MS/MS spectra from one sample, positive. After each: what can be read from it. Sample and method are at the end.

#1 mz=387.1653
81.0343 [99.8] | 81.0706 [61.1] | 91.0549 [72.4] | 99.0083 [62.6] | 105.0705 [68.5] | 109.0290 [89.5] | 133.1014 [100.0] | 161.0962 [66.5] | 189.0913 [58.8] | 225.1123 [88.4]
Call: Composition C18H27O9+; not identified further. Collision energy 27.5.
Peak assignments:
225.1123 = C12H17O4+
189.0913 = C12H13O2+
161.0962 = C11H13O+
133.1014 = C10H13+
109.0290 = C6H5O2+
105.0705 = C8H9+
99.0083 = C4H3O3+
91.0549 = C7H7+
81.0706 = C6H9+
81.0343 = C5H5O+

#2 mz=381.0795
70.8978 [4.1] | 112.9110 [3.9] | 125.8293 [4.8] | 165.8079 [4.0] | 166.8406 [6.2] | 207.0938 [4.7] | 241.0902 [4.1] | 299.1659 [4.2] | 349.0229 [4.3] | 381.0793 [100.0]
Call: Not annotated. Collision energy 27.5.

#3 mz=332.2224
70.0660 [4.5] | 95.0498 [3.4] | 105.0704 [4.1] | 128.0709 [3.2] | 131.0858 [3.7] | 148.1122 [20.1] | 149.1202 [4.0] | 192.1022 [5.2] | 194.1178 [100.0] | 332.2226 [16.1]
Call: Composition C20H30NO3+; not identified further. Collision energy 27.5.
Peak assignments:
332.2226 = C20H30NO3+ precursor
194.1178 = C11H16NO2+
192.1022 = C11H14NO2+
148.1122 = C10H14N+
105.0704 = C8H9+
70.0660 = C4H8N+

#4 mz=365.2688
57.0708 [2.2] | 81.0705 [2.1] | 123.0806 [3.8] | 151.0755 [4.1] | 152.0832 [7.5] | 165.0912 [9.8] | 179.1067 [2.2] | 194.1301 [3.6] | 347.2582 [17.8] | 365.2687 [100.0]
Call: Composition C22H37O4+; not identified further. Collision energy 27.5.
Peak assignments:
365.2687 = C22H37O4+ precursor
347.2582 = C22H35O3+
194.1301 = C12H18O2+•
179.1067 = C11H15O2+
165.0912 = C10H13O2+
152.0832 = C9H12O2+•
151.0755 = C9H11O2+
123.0806 = C8H11O+
81.0705 = C6H9+
57.0708 = C4H9+

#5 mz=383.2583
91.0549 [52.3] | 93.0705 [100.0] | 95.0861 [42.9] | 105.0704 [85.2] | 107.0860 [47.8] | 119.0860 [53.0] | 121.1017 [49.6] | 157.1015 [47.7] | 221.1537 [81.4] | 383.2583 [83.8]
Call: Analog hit: 5-[2-(furan-3-yl)ethyl]-8-hydroxy-5,6,8a-trimethyl-3,4,4a,6,7,8-hexahydronaphthalene-1-carboxylic acid | CC1CC(O)C2(C)C(C(=O)O)=CCCC2C1(C)CCc1ccoc1 | [M+H-H2O]+ | delta +68.0626 | +C5H8. Ion formula C25H35O3+. Treat the relationship as a lead only. Collision energy 27.5.
Peak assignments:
383.2583 = C25H35O3+ precursor
157.1015 = C12H13+
121.1017 = C9H13+
119.0860 = C9H11+
107.0860 = C8H11+
105.0704 = C8H9+
95.0861 = C7H11+
93.0705 = C7H9+
91.0549 = C7H7+

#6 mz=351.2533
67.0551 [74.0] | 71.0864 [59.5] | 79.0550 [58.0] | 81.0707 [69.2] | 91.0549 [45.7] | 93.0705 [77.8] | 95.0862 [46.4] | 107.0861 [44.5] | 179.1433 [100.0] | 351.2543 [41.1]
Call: Composition C21H35O4+; not identified further. Collision energy 27.5.
Peak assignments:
351.2543 = C21H35O4+ precursor
179.1433 = C12H19O+
107.0861 = C8H11+
95.0862 = C7H11+
93.0705 = C7H9+
91.0549 = C7H7+
81.0707 = C6H9+
79.0550 = C6H7+
71.0864 = C5H11+
67.0551 = C5H7+

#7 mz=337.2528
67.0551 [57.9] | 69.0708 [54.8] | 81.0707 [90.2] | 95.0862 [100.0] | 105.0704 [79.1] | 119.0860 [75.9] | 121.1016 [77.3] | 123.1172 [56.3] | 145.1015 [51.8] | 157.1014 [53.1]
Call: No annotation. Collision energy 27.5.

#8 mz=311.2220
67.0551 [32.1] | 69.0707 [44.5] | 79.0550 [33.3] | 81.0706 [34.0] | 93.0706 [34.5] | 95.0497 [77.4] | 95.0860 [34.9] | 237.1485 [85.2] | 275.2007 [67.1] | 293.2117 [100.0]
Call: Composition C18H31O4+; not identified further. Collision energy 27.5.
Peak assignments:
293.2117 = C18H29O3+
275.2007 = C18H27O2+
237.1485 = C14H21O3+
95.0860 = C7H11+
95.0497 = C6H7O+
93.0706 = C7H9+
81.0706 = C6H9+
79.0550 = C6H7+
69.0707 = C5H9+
67.0551 = C5H7+

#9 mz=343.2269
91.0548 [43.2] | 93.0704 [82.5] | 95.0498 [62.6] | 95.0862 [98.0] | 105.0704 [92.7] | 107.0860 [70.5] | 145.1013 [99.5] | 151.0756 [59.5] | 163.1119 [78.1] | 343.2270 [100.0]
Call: Composition C22H31O3+; not identified further. Collision energy 27.5.
Peak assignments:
343.2270 = C22H31O3+ precursor
163.1119 = C11H15O+
151.0756 = C9H11O2+
145.1013 = C11H13+
107.0860 = C8H11+
105.0704 = C8H9+
95.0862 = C7H11+
95.0498 = C6H7O+
93.0704 = C7H9+
91.0548 = C7H7+

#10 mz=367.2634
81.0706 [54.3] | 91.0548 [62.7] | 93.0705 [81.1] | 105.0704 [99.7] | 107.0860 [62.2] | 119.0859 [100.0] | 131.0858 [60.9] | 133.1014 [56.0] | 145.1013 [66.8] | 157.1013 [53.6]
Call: Composition C25H35O2+; not identified further. Likely class: Prenol lipids. Collision energy 27.5.
Peak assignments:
157.1013 = C12H13+
145.1013 = C11H13+
133.1014 = C10H13+
131.0858 = C10H11+
119.0859 = C9H11+
107.0860 = C8H11+
105.0704 = C8H9+
93.0705 = C7H9+
91.0548 = C7H7+
81.0706 = C6H9+

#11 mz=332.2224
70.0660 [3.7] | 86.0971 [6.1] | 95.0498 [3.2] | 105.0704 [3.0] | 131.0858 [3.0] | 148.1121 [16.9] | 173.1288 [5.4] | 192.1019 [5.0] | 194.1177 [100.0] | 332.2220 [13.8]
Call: Composition C20H30NO3+; not identified further. Collision energy 27.5.
Peak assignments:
332.2220 = C20H30NO3+ precursor
194.1177 = C11H16NO2+
192.1019 = C11H14NO2+
148.1121 = C10H14N+
86.0971 = C5H12N+

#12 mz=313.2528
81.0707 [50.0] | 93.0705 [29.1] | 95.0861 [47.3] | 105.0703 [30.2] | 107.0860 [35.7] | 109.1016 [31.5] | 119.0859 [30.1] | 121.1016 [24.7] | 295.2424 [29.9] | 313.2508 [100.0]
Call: Unassigned. Collision energy 27.5.

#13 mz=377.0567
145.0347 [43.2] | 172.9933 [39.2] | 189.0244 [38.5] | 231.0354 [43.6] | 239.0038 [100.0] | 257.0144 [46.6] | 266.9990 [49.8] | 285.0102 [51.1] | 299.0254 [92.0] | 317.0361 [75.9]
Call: No annotation. Collision energy 27.5.

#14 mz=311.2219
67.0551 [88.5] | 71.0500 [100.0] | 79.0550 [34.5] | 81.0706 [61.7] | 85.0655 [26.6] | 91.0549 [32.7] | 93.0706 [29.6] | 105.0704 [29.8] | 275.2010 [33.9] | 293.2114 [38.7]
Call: Composition C18H31O4+; not identified further. Collision energy 27.5.
Peak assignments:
293.2114 = C18H29O3+
275.2010 = C18H27O2+
105.0704 = C8H9+
93.0706 = C7H9+
91.0549 = C7H7+
85.0655 = C5H9O+
81.0706 = C6H9+
79.0550 = C6H7+
71.0500 = C4H7O+
67.0551 = C5H7+

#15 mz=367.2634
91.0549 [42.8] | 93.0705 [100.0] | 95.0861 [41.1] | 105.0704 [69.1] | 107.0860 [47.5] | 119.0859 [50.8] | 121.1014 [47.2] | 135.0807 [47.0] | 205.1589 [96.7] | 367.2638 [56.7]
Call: Composition C25H35O2+; not identified further. Collision energy 27.5.
Peak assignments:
367.2638 = C25H35O2+ precursor
205.1589 = C14H21O+
135.0807 = C9H11O+
121.1014 = C9H13+
119.0859 = C9H11+
107.0860 = C8H11+
105.0704 = C8H9+
95.0861 = C7H11+
93.0705 = C7H9+
91.0549 = C7H7+
Candidates, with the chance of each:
CC(C=O)=CC=CC=C(C)C=CC=C(C)C=CC1C(C)=CC(O)CC1(C)C as [M+H]+: 0.19
CC(C=O)=CC=CC=C(C)C=CC=C(C)C=CC1(O)C(C)(C)CCCC1(C)O as [M+H-H2O]+: 0.08
something else: 0.73

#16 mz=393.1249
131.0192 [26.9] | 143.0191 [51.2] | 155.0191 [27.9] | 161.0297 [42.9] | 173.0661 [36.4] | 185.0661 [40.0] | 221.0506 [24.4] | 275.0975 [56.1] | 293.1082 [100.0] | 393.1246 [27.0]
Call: Unassigned. Collision energy 27.5.

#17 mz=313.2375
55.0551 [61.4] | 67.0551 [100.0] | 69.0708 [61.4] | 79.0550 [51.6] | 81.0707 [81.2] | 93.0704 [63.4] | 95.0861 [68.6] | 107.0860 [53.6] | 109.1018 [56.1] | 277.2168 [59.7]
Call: Composition C18H33O4+; not identified further. Collision energy 27.5.
Peak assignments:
277.2168 = C18H29O2+
109.1018 = C8H13+
107.0860 = C8H11+
95.0861 = C7H11+
93.0704 = C7H9+
81.0707 = C6H9+
79.0550 = C6H7+
69.0708 = C5H9+
67.0551 = C5H7+
55.0551 = C4H7+

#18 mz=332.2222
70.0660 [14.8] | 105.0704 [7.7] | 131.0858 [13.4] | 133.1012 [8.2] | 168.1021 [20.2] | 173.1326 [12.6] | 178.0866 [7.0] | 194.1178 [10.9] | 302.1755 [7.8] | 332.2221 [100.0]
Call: Composition C20H30NO3+; not identified further. Collision energy 27.5.
Peak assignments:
332.2221 = C20H30NO3+ precursor
302.1755 = C18H24NO3+
194.1178 = C11H16NO2+
178.0866 = C10H12NO2+
173.1326 = C13H17+
168.1021 = C9H14NO2+
133.1012 = C10H13+
131.0858 = C10H11+
105.0704 = C8H9+
70.0660 = C4H8N+

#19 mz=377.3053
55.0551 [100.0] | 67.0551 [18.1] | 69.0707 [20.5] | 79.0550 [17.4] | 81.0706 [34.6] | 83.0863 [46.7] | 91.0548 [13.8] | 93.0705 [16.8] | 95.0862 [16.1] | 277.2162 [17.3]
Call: Composition C24H41O3+; not identified further. Collision energy 27.5.
Peak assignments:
277.2162 = C18H29O2+
95.0862 = C7H11+
93.0705 = C7H9+
91.0548 = C7H7+
83.0863 = C6H11+
81.0706 = C6H9+
79.0550 = C6H7+
69.0707 = C5H9+
67.0551 = C5H7+
55.0551 = C4H7+

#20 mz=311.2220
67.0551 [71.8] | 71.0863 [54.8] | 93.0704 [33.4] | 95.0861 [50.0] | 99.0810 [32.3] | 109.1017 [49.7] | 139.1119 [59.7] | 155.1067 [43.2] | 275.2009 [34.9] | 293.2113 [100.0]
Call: Composition C18H31O4+; not identified further. Collision energy 27.5.
Peak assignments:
293.2113 = C18H29O3+
275.2009 = C18H27O2+
155.1067 = C9H15O2+
139.1119 = C9H15O+
109.1017 = C8H13+
99.0810 = C6H11O+
95.0861 = C7H11+
93.0704 = C7H9+
71.0863 = C5H11+
67.0551 = C5H7+

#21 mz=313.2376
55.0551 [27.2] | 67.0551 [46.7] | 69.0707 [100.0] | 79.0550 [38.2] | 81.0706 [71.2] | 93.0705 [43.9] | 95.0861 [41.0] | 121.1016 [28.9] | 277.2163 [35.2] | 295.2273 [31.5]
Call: Composition C18H33O4+; not identified further. Collision energy 27.5.
Peak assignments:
295.2273 = C18H31O3+
277.2163 = C18H29O2+
121.1016 = C9H13+
95.0861 = C7H11+
93.0705 = C7H9+
81.0706 = C6H9+
79.0550 = C6H7+
69.0707 = C5H9+
67.0551 = C5H7+
55.0551 = C4H7+

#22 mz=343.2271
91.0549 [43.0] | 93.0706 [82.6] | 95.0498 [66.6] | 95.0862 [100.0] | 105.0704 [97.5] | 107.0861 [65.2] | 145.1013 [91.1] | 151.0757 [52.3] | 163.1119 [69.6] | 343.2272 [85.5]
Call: Composition C22H31O3+; not identified further. Collision energy 27.5.
Peak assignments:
343.2272 = C22H31O3+ precursor
163.1119 = C11H15O+
151.0757 = C9H11O2+
145.1013 = C11H13+
107.0861 = C8H11+
105.0704 = C8H9+
95.0862 = C7H11+
95.0498 = C6H7O+
93.0706 = C7H9+
91.0549 = C7H7+

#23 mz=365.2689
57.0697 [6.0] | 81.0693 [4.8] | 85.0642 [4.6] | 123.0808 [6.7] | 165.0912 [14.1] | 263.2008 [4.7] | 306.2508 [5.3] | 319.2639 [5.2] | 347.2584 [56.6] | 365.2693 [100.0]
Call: Composition C22H37O4+; not identified further. Collision energy 27.5.
Peak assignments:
365.2693 = C22H37O4+ precursor
347.2584 = C22H35O3+
319.2639 = C21H35O2+
263.2008 = C17H27O2+
165.0912 = C10H13O2+
123.0808 = C8H11O+
85.0642 = C5H9O+
81.0693 = C6H9+
57.0697 = C4H9+

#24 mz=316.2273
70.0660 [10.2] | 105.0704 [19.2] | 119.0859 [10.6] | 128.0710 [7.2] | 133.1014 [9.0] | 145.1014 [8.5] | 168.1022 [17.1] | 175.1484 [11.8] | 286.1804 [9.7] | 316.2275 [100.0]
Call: Composition C20H30NO2+; not identified further. Collision energy 27.5.
Peak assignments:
316.2275 = C20H30NO2+ precursor
286.1804 = C18H24NO2+
175.1484 = C13H19+
168.1022 = C9H14NO2+
145.1014 = C11H13+
133.1014 = C10H13+
128.0710 = C6H10NO2+
119.0859 = C9H11+
105.0704 = C8H9+
70.0660 = C4H8N+

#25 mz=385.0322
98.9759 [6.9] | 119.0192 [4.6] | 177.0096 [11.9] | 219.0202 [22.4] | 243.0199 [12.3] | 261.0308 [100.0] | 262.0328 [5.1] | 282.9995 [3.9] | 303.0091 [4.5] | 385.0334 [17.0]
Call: No confident match or formula. Collision energy 27.5.

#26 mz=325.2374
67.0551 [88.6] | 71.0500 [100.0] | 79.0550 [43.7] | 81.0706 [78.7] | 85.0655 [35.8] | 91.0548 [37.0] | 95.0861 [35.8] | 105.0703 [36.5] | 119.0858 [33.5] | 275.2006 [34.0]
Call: Composition C19H33O4+; not identified further. Collision energy 27.5.
Peak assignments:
275.2006 = C18H27O2+
119.0858 = C9H11+
105.0703 = C8H9+
95.0861 = C7H11+
91.0548 = C7H7+
85.0655 = C5H9O+
81.0706 = C6H9+
79.0550 = C6H7+
71.0500 = C4H7O+
67.0551 = C5H7+

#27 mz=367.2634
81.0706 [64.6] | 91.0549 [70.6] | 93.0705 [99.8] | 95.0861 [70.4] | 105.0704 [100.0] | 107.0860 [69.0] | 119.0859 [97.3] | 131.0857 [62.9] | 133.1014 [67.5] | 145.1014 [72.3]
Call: Composition C25H35O2+; not identified further. Collision energy 27.5.
Peak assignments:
145.1014 = C11H13+
133.1014 = C10H13+
131.0857 = C10H11+
119.0859 = C9H11+
107.0860 = C8H11+
105.0704 = C8H9+
95.0861 = C7H11+
93.0705 = C7H9+
91.0549 = C7H7+
81.0706 = C6H9+

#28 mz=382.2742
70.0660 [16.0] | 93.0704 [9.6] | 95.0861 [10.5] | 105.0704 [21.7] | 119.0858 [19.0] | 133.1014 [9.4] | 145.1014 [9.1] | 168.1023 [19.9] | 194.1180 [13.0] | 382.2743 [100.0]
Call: Composition C25H36NO2+; not identified further. Collision energy 27.5.
Peak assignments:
382.2743 = C25H36NO2+ precursor
194.1180 = C11H16NO2+
168.1023 = C9H14NO2+
145.1014 = C11H13+
133.1014 = C10H13+
119.0858 = C9H11+
105.0704 = C8H9+
95.0861 = C7H11+
93.0704 = C7H9+
70.0660 = C4H8N+

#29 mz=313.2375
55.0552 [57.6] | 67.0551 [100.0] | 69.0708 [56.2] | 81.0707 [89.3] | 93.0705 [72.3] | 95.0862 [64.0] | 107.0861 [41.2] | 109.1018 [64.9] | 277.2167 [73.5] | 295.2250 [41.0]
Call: Composition C18H33O4+; not identified further. Collision energy 27.5.
Peak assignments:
277.2167 = C18H29O2+
109.1018 = C8H13+
107.0861 = C8H11+
95.0862 = C7H11+
93.0705 = C7H9+
81.0707 = C6H9+
69.0708 = C5H9+
67.0551 = C5H7+
55.0552 = C4H7+

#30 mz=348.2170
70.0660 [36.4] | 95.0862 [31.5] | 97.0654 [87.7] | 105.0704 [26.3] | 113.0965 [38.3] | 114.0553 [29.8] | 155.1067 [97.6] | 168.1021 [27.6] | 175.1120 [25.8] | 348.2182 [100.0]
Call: Composition C20H30NO4+; not identified further. Collision energy 27.5.
Peak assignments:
348.2182 = C20H30NO4+ precursor
175.1120 = C12H15O+
168.1021 = C9H14NO2+
155.1067 = C9H15O2+
114.0553 = C5H8NO2+
113.0965 = C7H13O+
105.0704 = C8H9+
97.0654 = C6H9O+
95.0862 = C7H11+
70.0660 = C4H8N+

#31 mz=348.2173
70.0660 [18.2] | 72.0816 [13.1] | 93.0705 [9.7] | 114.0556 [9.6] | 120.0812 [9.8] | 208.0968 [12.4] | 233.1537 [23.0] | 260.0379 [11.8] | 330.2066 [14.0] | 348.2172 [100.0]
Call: Composition C20H30NO4+; not identified further. Collision energy 27.5.
Peak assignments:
348.2172 = C20H30NO4+ precursor
330.2066 = C20H28NO3+
233.1537 = C15H21O2+
208.0968 = C11H14NO3+
120.0812 = C8H10N+
114.0556 = C5H8NO2+
93.0705 = C7H9+
72.0816 = C4H10N+
70.0660 = C4H8N+

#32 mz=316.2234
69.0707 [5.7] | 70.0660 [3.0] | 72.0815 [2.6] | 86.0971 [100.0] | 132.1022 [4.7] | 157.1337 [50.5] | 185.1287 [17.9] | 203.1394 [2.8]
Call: Likely formula C15H29N3O4 ([M+H]+, ion C15H30N3O4+). Collision energy 27.5.
Peak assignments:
185.1287 = C9H17N2O2+
157.1337 = C8H17N2O+
132.1022 = C6H14NO2+
86.0971 = C5H12N+
69.0707 = C5H9+
Candidates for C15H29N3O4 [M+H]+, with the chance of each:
Ala-Ile-Ile, CCC(C)C(NC(=O)C(NC(=O)C(C)N)C(C)CC)C(=O)O: 0.08
Ala-Ile-Leu, CCC(C)C(NC(=O)C(C)N)C(=O)NC(CC(C)C)C(=O)O: 0.06
Ala-Leu-Ile, CCC(C)C(NC(=O)C(CC(C)C)NC(=O)C(C)N)C(=O)O: 0.05
Ala-Leu-Leu, CC(C)CC(NC(=O)C(CC(C)C)NC(=O)C(C)N)C(=O)O: 0.03
something else: 0.78

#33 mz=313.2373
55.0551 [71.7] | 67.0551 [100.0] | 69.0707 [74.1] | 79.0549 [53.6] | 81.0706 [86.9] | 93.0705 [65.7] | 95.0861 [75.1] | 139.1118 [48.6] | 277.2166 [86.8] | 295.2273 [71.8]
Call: Composition C18H33O4+; not identified further. Collision energy 27.5.
Peak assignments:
295.2273 = C18H31O3+
277.2166 = C18H29O2+
139.1118 = C9H15O+
95.0861 = C7H11+
93.0705 = C7H9+
81.0706 = C6H9+
79.0549 = C6H7+
69.0707 = C5H9+
67.0551 = C5H7+
55.0551 = C4H7+

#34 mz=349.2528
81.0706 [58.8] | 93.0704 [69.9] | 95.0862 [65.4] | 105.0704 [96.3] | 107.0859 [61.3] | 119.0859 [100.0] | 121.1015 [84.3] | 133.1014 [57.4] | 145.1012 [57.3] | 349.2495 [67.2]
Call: Unassigned. Collision energy 27.5.

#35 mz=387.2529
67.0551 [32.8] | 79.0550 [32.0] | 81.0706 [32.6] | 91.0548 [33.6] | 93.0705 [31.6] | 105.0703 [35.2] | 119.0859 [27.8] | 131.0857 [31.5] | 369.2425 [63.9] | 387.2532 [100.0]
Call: Composition C24H35O4+; not identified further. Collision energy 27.5.
Peak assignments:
387.2532 = C24H35O4+ precursor
369.2425 = C24H33O3+
131.0857 = C10H11+
119.0859 = C9H11+
105.0703 = C8H9+
93.0705 = C7H9+
91.0548 = C7H7+
81.0706 = C6H9+
79.0550 = C6H7+
67.0551 = C5H7+

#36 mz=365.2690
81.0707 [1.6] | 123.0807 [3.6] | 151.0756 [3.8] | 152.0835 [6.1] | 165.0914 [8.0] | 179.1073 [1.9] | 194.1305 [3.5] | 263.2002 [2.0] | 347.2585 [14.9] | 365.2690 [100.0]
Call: Composition C22H37O4+; not identified further. Collision energy 27.5.
Peak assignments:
365.2690 = C22H37O4+ precursor
347.2585 = C22H35O3+
194.1305 = C12H18O2+•
179.1073 = C11H15O2+
165.0914 = C10H13O2+
152.0835 = C9H12O2+•
151.0756 = C9H11O2+
123.0807 = C8H11O+
81.0707 = C6H9+

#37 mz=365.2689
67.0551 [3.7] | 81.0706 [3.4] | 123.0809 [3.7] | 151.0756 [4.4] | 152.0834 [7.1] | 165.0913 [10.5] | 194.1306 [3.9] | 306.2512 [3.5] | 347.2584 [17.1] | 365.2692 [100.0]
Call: Composition C22H37O4+; not identified further. Collision energy 27.5.
Peak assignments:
365.2692 = C22H37O4+ precursor
347.2584 = C22H35O3+
194.1306 = C12H18O2+•
165.0913 = C10H13O2+
152.0834 = C9H12O2+•
151.0756 = C9H11O2+
123.0809 = C8H11O+
81.0706 = C6H9+
67.0551 = C5H7+

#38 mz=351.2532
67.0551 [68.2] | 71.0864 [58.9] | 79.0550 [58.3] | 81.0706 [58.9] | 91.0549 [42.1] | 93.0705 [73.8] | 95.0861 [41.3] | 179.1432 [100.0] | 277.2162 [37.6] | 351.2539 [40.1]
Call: Composition C21H35O4+; not identified further. Collision energy 27.5.
Peak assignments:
351.2539 = C21H35O4+ precursor
277.2162 = C18H29O2+
179.1432 = C12H19O+
95.0861 = C7H11+
93.0705 = C7H9+
91.0549 = C7H7+
81.0706 = C6H9+
79.0550 = C6H7+
71.0864 = C5H11+
67.0551 = C5H7+

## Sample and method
Study organism: Lycium chinense
Mass spectrometer: Q Exactive
Data set: Reference metabolome of Lycium chinense, several tissues, redundant spectra removed
